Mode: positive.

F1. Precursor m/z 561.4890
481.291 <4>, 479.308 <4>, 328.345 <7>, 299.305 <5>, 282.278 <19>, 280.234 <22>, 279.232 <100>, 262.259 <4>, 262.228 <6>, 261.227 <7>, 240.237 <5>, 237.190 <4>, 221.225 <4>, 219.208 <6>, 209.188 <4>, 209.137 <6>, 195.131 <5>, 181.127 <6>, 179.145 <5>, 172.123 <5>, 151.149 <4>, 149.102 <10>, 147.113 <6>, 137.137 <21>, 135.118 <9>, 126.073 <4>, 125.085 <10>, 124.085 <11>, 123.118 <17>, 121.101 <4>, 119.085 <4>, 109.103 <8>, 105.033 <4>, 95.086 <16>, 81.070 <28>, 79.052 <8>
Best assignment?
Fragment formulas: 279.232 C18H31O2+, 81.070 C6H9+. Composition C36H65O4+; not identified further. (p = 0.96). It comes off at 477 s.

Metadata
Organism: Homo sapiens
Instrument: maXis
Preparation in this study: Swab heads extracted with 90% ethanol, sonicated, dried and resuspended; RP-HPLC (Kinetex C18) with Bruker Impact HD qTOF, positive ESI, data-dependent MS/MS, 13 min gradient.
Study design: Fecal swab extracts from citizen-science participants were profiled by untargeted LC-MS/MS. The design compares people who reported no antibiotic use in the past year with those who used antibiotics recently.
Extract: 90% ethanol
Material: feces (swab extract)
Method: RP C18 LC-MS/MS positive, maXis qTOF
Project: AMG 500 antibiotics 09222016
Keywords: Fecal, American Gut, antibiotic
